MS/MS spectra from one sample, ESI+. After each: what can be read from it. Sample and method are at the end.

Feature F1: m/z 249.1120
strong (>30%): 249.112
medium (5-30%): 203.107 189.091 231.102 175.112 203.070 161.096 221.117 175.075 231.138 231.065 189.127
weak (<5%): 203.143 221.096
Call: The ion is C14H17O4+. RT 431 s.
Assigned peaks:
- 249.112 precursor
- 231.102 C14H15O3+ loss of H2O
- 221.117 C13H17O3+ loss of CO
- 203.107 C13H15O2+ loss of CH2O2
- 203.070 C12H11O3+ loss of C2H6O
- 189.091 C12H13O2+ loss of C2H4O2
- 175.112 C12H15O+ loss of C2H2O3
- 175.075 C11H11O2+ loss of C3H6O2
- 161.096 C11H13O+ loss of C3H4O3

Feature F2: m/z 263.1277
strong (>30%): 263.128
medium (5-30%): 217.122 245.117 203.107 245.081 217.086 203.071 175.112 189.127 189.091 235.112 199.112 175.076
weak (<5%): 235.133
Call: The ion is C15H19O4+. RT 448 s.
Assigned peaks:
- 263.128 precursor
- 245.117 C15H17O3+ loss of H2O
- 235.133 C14H19O3+ loss of CO
- 217.122 C14H17O2+ loss of CH2O2
- 217.086 C13H13O3+ loss of C2H6O
- 203.107 C13H15O2+ loss of C2H4O2
- 203.071 C12H11O3+ loss of C3H8O
- 199.112 C14H15O+ loss of CH2O2 + H2O
- 189.127 C13H17O+ loss of C2H2O3
- 189.091 C12H13O2+ loss of C3H6O2
- 175.112 C12H15O+ loss of C3H4O3
- 175.076 C11H11O2+ loss of C4H8O2

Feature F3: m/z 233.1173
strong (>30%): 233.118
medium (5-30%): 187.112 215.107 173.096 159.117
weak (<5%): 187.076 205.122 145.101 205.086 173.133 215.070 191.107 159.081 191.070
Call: The ion is C14H17O3+. RT 457 s.
Assigned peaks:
- 233.118 precursor
- 215.107 C14H15O2+ loss of H2O
- 205.122 C13H17O2+ loss of CO
- 205.086 C12H13O3+ loss of C2H4
- 191.107 C12H15O2+ loss of C2H2O
- 191.070 C11H11O3+ loss of C3H6
- 187.112 C13H15O+ loss of CH2O2
- 187.076 C12H11O2+ loss of C2H6O
- 173.096 C12H13O+ loss of C2H4O2
- 159.117 C12H15+ loss of C2H2O3
- 159.081 C11H11O+ loss of C3H6O2
- 145.101 C11H13+ loss of C3H4O3

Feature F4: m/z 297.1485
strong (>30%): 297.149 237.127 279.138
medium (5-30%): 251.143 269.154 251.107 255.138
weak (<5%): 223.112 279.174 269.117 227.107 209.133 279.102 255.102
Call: The ion is C19H21O3+. RT 582 s.
Assigned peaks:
- 297.149 precursor
- 279.138 C19H19O2+ loss of H2O
- 269.154 C18H21O2+ loss of CO
- 269.117 C17H17O3+ loss of C2H4
- 255.102 C16H15O3+ loss of C3H6
- 251.107 C17H15O2+ loss of C2H6O
- 237.127 C17H17O+ loss of C2H4O2
- 227.107 C15H15O2+ loss of C4H6O
- 223.112 C16H15O+ loss of C3H6O2
- 209.133 C16H17+ loss of C3H4O3

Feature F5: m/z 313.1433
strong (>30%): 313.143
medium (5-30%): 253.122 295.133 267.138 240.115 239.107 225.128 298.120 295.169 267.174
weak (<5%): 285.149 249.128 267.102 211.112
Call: The ion is C19H21O4+. RT 562 s.
Assigned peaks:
- 313.143 precursor
- 298.120 C18H18O4+•
- 295.133 C19H19O3+ loss of H2O
- 285.149 C18H21O3+ loss of CO
- 267.138 C18H19O2+ loss of CH2O2
- 267.102 C17H15O3+ loss of C2H6O
- 253.122 C17H17O2+ loss of C2H4O2
- 249.128 C18H17O+ loss of CH2O2 + H2O
- 240.115 C16H16O2+•
- 239.107 C16H15O2+ loss of C3H6O2
- 225.128 C16H17O+ loss of C3H4O3
- 211.112 C15H15O+

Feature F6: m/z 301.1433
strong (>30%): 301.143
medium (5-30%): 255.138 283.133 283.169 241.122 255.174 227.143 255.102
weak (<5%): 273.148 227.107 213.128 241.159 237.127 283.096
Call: The ion is C18H21O4+. RT 557 s.
Assigned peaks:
- 301.143 precursor
- 283.133 C18H19O3+ loss of H2O
- 255.138 C17H19O2+ loss of CH2O2
- 255.102 C16H15O3+ loss of C2H6O
- 227.143 C16H19O+ loss of C2H2O3
- 213.128 C15H17O+ loss of C3H4O3

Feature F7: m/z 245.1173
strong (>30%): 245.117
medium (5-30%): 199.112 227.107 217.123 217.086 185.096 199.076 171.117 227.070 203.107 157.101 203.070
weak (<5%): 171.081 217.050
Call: The ion is C15H17O3+. RT 411 s.
Assigned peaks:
- 245.117 precursor
- 227.107 C15H15O2+ loss of H2O
- 217.123 C14H17O2+ loss of CO
- 217.086 C13H13O3+ loss of C2H4
- 203.107 C13H15O2+ loss of C2H2O
- 203.070 C12H11O3+ loss of C3H6
- 199.112 C14H15O+ loss of CH2O2
- 199.076 C13H11O2+ loss of C2H6O
- 185.096 C13H13O+ loss of C2H4O2
- 171.117 C13H15+ loss of C2H2O3
- 171.081 C12H11O+ loss of C3H6O2
- 157.101 C12H13+ loss of C3H4O3

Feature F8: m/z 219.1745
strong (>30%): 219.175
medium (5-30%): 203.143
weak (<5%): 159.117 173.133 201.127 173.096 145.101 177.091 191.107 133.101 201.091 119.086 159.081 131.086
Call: The ion is C15H23O+. RT 545 s.
Assigned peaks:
- 219.175 precursor
- 203.143 C14H19O+ loss of CH4
- 173.133 C13H17+ loss of C2H6O
- 159.117 C12H15+ loss of C3H8O
- 145.101 C11H13+ loss of C4H10O
- 133.101 C10H13+ loss of C5H10O
- 131.086 C10H11+ loss of C5H12O
- 119.086 C9H11+

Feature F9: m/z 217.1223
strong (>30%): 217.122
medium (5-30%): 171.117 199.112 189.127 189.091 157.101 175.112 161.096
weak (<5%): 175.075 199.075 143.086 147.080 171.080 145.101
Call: The ion is C14H17O2+. RT 528 s.
Assigned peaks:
- 217.122 precursor
- 199.112 C14H15O+ loss of H2O
- 189.127 C13H17O+ loss of CO
- 189.091 C12H13O2+ loss of C2H4
- 175.112 C12H15O+ loss of C2H2O
- 175.075 C11H11O2+ loss of C3H6
- 171.117 C13H15+ loss of CH2O2
- 171.080 C12H11O+ loss of C2H6O
- 161.096 C11H13O+ loss of C3H4O
- 157.101 C12H13+ loss of C2H4O2
- 147.080 C10H11O+ loss of C4H6O
- 145.101 C11H13+ loss of C3H4O2
- 143.086 C11H11+ loss of C3H6O2

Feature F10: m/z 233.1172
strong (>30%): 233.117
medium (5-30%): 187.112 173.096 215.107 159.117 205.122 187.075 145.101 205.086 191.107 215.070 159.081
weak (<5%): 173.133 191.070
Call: The ion is C14H17O3+. RT 433 s.
Assigned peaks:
- 233.117 precursor
- 215.107 C14H15O2+ loss of H2O
- 205.122 C13H17O2+ loss of CO
- 205.086 C12H13O3+ loss of C2H4
- 191.107 C12H15O2+ loss of C2H2O
- 191.070 C11H11O3+ loss of C3H6
- 187.112 C13H15O+ loss of CH2O2
- 187.075 C12H11O2+ loss of C2H6O
- 173.096 C12H13O+ loss of C2H4O2
- 159.117 C12H15+ loss of C2H2O3
- 159.081 C11H11O+ loss of C3H6O2
- 145.101 C11H13+ loss of C3H4O3

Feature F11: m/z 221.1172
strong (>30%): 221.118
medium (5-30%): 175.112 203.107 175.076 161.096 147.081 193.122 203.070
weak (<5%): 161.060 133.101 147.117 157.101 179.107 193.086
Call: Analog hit: Terrecyclic Acid | C=C1C(=O)CC2C3CCC(C(=O)O)C12CC3(C)C | [M+H]+ | delta -28.0313 | -C2H4. That gives C13H16O3 ([M+H]+). The link is tentative. RT 446 s.
Assigned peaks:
- 221.118 precursor
- 203.107 C13H15O2+ loss of H2O
- 193.122 C12H17O2+ loss of CO
- 193.086 C11H13O3+ loss of C2H4
- 179.107 C11H15O2+ loss of C2H2O
- 175.112 C12H15O+ loss of CH2O2
- 175.076 C11H11O2+ loss of C2H6O
- 161.096 C11H13O+ loss of C2H4O2
- 157.101 C12H13+ loss of CH2O2 + H2O
- 147.117 C11H15+ loss of C2H2O3
- 147.081 C10H11O+ loss of C3H6O2
- 133.101 C10H13+ loss of C3H4O3

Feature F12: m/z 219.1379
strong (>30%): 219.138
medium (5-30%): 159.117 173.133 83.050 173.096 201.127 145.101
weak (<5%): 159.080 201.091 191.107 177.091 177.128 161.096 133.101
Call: The ion is C14H19O2+. RT 538 s.
Assigned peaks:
- 219.138 precursor
- 201.127 C14H17O+ loss of H2O
- 191.107 C12H15O2+ loss of C2H4
- 177.128 C12H17O+ loss of C2H2O
- 177.091 C11H13O2+ loss of C3H6
- 173.133 C13H17+ loss of CH2O2
- 173.096 C12H13O+ loss of C2H6O
- 161.096 C11H13O+ loss of C3H6O
- 159.117 C12H15+ loss of C2H4O2
- 159.080 C11H11O+ loss of C3H8O
- 145.101 C11H13+ loss of C3H6O2
- 133.101 C10H13+ loss of C4H6O2
- 83.050 C5H7O+

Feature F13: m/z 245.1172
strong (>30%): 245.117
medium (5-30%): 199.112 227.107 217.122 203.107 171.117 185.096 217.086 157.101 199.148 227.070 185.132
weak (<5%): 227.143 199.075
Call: The ion is C15H17O3+. RT 476 s.
Assigned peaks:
- 245.117 precursor
- 227.107 C15H15O2+ loss of H2O
- 217.122 C14H17O2+ loss of CO
- 217.086 C13H13O3+ loss of C2H4
- 203.107 C13H15O2+ loss of C2H2O
- 199.112 C14H15O+ loss of CH2O2
- 199.075 C13H11O2+ loss of C2H6O
- 185.096 C13H13O+ loss of C2H4O2
- 171.117 C13H15+ loss of C2H2O3
- 157.101 C12H13+ loss of C3H4O3

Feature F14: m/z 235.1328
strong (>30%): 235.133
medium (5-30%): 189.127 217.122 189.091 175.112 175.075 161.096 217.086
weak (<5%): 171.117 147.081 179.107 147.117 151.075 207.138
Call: The ion is C14H19O3+. RT 469 s.
Assigned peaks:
- 235.133 precursor
- 217.122 C14H17O2+ loss of H2O
- 207.138 C13H19O2+ loss of CO
- 189.127 C13H17O+ loss of CH2O2
- 189.091 C12H13O2+ loss of C2H6O
- 179.107 C11H15O2+ loss of C3H4O
- 175.112 C12H15O+ loss of C2H4O2
- 175.075 C11H11O2+ loss of C3H8O
- 171.117 C13H15+ loss of CH2O2 + H2O
- 161.096 C11H13O+ loss of C3H6O2
- 151.075 C9H11O2+ loss of C5H8O
- 147.117 C11H15+ loss of C3H4O3
- 147.081 C10H11O+ loss of C4H8O2

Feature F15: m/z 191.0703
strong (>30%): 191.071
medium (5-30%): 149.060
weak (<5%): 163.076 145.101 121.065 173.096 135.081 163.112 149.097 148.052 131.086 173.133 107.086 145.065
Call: The ion is C11H11O3+. RT 549 s.
Assigned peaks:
- 191.071 precursor
- 163.076 C10H11O2+ loss of CO
- 149.060 C9H9O2+ loss of C2H2O
- 148.052 C9H8O2+•
- 145.065 C10H9O+ loss of CH2O2
- 135.081 C9H11O+ loss of C2O2
- 121.065 C8H9O+ loss of C3H2O2
- 107.086 C8H11+ loss of C3O3

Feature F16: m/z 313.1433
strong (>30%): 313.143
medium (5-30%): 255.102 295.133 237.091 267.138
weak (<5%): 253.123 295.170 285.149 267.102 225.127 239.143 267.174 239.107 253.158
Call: The ion is C19H21O4+. RT 526 s.
Assigned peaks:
- 313.143 precursor
- 295.133 C19H19O3+ loss of H2O
- 285.149 C18H21O3+ loss of CO
- 267.138 C18H19O2+ loss of CH2O2
- 255.102 C16H15O3+ loss of C3H6O
- 253.123 C17H17O2+ loss of C2H4O2
- 239.143 C17H19O+ loss of C2H2O3
- 237.091 C16H13O2+ loss of C3H8O2
- 225.127 C16H17O+ loss of C3H4O3

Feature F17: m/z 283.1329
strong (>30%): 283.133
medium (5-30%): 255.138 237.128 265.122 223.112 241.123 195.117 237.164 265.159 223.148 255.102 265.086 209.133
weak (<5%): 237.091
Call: The ion is C18H19O3+. RT 544 s.
Assigned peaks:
- 283.133 precursor
- 265.122 C18H17O2+ loss of H2O
- 255.138 C17H19O2+ loss of CO
- 255.102 C16H15O3+ loss of C2H4
- 241.123 C16H17O2+ loss of C2H2O
- 237.128 C17H17O+ loss of CH2O2
- 237.091 C16H13O2+ loss of C2H6O
- 223.112 C16H15O+ loss of C2H4O2
- 209.133 C16H17+ loss of C2H2O3
- 195.117 C15H15+ loss of C3H4O3

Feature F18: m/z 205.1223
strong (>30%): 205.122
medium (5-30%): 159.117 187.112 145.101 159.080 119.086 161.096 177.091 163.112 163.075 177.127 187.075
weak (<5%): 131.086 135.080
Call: The ion is C13H17O2+. RT 486 s.
Assigned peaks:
- 205.122 precursor
- 187.112 C13H15O+ loss of H2O
- 177.127 C12H17O+ loss of CO
- 177.091 C11H13O2+ loss of C2H4
- 163.112 C11H15O+ loss of C2H2O
- 163.075 C10H11O2+ loss of C3H6
- 161.096 C11H13O+ loss of C2H4O
- 159.117 C12H15+ loss of CH2O2
- 159.080 C11H11O+ loss of C2H6O
- 145.101 C11H13+ loss of C2H4O2
- 135.080 C9H11O+ loss of C4H6O
- 131.086 C10H11+ loss of C3H6O2
- 119.086 C9H11+ loss of C4H6O2

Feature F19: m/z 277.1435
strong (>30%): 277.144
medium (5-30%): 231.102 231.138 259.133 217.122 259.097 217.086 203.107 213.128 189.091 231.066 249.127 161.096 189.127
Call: The ion is C16H21O4+. RT 457 s.
Assigned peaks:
- 277.144 precursor
- 259.133 C16H19O3+ loss of H2O
- 231.138 C15H19O2+ loss of CH2O2
- 231.102 C14H15O3+ loss of C2H6O
- 217.122 C14H17O2+ loss of C2H4O2
- 217.086 C13H13O3+ loss of C3H8O
- 213.128 C15H17O+ loss of CH2O2 + H2O
- 203.107 C13H15O2+ loss of C3H6O2
- 189.127 C13H17O+ loss of C3H4O3
- 189.091 C12H13O2+ loss of C4H8O2
- 161.096 C11H13O+

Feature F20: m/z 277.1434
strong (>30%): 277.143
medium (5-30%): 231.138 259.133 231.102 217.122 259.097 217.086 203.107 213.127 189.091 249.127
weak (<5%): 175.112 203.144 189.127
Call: The ion is C16H21O4+. RT 490 s.
Assigned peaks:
- 277.143 precursor
- 231.138 C15H19O2+ loss of CH2O2
- 217.122 C14H17O2+ loss of C2H4O2
- 217.086 C13H13O3+ loss of C3H8O
- 203.144 C14H19O+ loss of C2H2O3
- 203.107 C13H15O2+ loss of C3H6O2
- 189.127 C13H17O+ loss of C3H4O3
- 189.091 C12H13O2+ loss of C4H8O2
- 175.112 C12H15O+

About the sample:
Mass spectrometer: Orbitrap QExactive HF
Preparation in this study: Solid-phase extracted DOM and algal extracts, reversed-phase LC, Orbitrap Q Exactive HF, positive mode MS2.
Material: Suwannee River NOM reference standard
Run type: standard
Project: DOM Interlab-LCMS 2021 - lab15
